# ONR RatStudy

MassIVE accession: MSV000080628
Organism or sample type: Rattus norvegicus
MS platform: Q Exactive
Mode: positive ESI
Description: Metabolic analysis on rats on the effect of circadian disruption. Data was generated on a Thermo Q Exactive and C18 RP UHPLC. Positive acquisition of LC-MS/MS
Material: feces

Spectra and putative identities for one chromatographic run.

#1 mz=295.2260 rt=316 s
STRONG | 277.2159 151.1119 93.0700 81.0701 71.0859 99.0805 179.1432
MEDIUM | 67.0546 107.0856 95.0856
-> The ion is C18H31O3+. Likely class: Fatty Acyls. (p = 1.00).
Assigned peaks: 67.0546 C5H7+; 71.0859 C5H11+; 81.0701 C6H9+; 93.0700 C7H9+; 95.0856 C7H11+; 99.0805 C6H11O+; 107.0856 C8H11+; 151.1119 C10H15O+; 179.1432 C12H19O+; 277.2159 C18H29O2+

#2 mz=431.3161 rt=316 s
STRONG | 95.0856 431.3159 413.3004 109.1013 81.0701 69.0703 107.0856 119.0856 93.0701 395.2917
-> The ion is C27H43O4+. (p = 0.99).
Assigned peaks: 69.0703 C5H9+; 81.0701 C6H9+; 93.0701 C7H9+; 95.0856 C7H11+; 107.0856 C8H11+; 109.1013 C8H13+; 119.0856 C9H11+; 431.3159 C27H43O4+ precursor

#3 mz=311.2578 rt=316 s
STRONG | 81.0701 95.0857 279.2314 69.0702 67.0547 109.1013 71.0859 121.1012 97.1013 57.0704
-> The ion is C19H35O3+. (p = 1.00).
Assigned peaks: 57.0704 C4H9+; 67.0547 C5H7+; 69.0702 C5H9+; 71.0859 C5H11+; 81.0701 C6H9+; 95.0857 C7H11+; 97.1013 C7H13+; 109.1013 C8H13+; 121.1012 C9H13+; 279.2314 C18H31O2+

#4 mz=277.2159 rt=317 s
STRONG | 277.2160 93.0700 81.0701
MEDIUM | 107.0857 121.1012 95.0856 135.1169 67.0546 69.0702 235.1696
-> The ion is C18H29O2+. (p = 1.00) Possibly an in-source product of 1.
Assigned peaks: 67.0546 C5H7+; 69.0702 C5H9+; 81.0701 C6H9+; 93.0700 C7H9+; 95.0856 C7H11+; 107.0857 C8H11+; 121.1012 C9H13+; 135.1169 C10H15+; 235.1696 C15H23O2+; 277.2160 C18H29O2+ precursor

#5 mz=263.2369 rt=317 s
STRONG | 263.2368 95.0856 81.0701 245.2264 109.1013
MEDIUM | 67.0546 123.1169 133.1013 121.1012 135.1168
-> The ion is C18H31O+. Likely class: Fatty Acyls. (p = 1.00).
Assigned peaks: 67.0546 C5H7+; 81.0701 C6H9+; 95.0856 C7H11+; 109.1013 C8H13+; 121.1012 C9H13+; 123.1169 C9H15+; 133.1013 C10H13+; 135.1168 C10H15+; 245.2264 C18H29+; 263.2368 C18H31O+ precursor

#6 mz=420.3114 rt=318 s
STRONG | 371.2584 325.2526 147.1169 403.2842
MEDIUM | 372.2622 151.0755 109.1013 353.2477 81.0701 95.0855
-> The ion is C25H42NO4+. Likely class: Steroids and steroid derivatives. (p = 1.00).
Assigned peaks: 81.0701 C6H9+; 95.0855 C7H11+; 109.1013 C8H13+; 147.1169 C11H15+; 151.0755 C9H11O2+; 325.2526 C23H33O+; 353.2477 C24H33O2+; 371.2584 C24H35O3+; 403.2842 C25H39O4+

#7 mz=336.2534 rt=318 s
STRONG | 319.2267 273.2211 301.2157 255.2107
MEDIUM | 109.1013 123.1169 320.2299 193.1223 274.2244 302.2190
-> The ion is C20H34NO3+. Likely class: Prenol lipids. (p = 1.00).
Assigned peaks: 109.1013 C8H13+; 123.1169 C9H15+; 193.1223 C12H17O2+; 255.2107 C19H27+; 273.2211 C19H29O+; 301.2157 C20H29O2+; 319.2267 C20H31O3+

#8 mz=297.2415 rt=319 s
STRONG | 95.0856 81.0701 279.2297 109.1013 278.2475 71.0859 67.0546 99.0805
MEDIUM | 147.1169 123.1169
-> The ion is C18H33O3+. (p = 1.00).
Assigned peaks: 67.0546 C5H7+; 71.0859 C5H11+; 81.0701 C6H9+; 95.0856 C7H11+; 99.0805 C6H11O+; 109.1013 C8H13+; 123.1169 C9H15+; 147.1169 C11H15+

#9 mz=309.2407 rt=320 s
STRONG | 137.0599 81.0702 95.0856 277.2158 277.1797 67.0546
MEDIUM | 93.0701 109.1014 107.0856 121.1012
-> Level 3: related to the [M+H]+ ion of Chaulmoogric Acid, O=C(O)CCCCCCCCCCCCC1C=CCC1, with +CO (+27.9949 Da). Ion C19H33O3+, neutral C19H32O3. Treat the relationship as a lead only.
Assigned peaks: 67.0546 C5H7+; 81.0702 C6H9+; 93.0701 C7H9+; 95.0856 C7H11+; 107.0856 C8H11+; 109.1014 C8H13+; 121.1012 C9H13+; 137.0599 C8H9O2+

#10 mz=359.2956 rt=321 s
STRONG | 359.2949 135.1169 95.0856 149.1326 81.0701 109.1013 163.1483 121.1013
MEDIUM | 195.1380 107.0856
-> Neutral formula C24H40O3 ([M+H-H2O]+); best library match Lithocholic acid, SMILES CC(CCC(=O)O)C1CCC2C3CCC4CC(O)CCC4(C)C3CCC12C. Stereochemistry is not determined. Compound class: Steroids and steroid derivatives.
Assigned peaks: 81.0701 C6H9+; 95.0856 C7H11+; 107.0856 C8H11+; 109.1013 C8H13+; 121.1013 C9H13+; 135.1169 C10H15+; 149.1326 C11H17+; 163.1483 C12H19+; 195.1380 C12H19O2+; 359.2949 C24H39O2+ precursor

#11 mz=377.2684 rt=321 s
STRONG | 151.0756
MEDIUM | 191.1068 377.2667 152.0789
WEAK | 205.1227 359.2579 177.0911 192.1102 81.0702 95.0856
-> The ion is C23H37O4+. Likely class: Benzopyrans. (p = 0.96).
Assigned peaks: 151.0756 C9H11O2+; 177.0911 C11H13O2+; 191.1068 C12H15O2+; 205.1227 C13H17O2+; 359.2579 C23H35O3+; 377.2667 C23H37O4+ precursor

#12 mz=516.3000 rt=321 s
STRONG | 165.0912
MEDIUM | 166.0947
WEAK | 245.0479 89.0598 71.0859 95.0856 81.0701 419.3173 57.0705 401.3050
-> Unassigned.
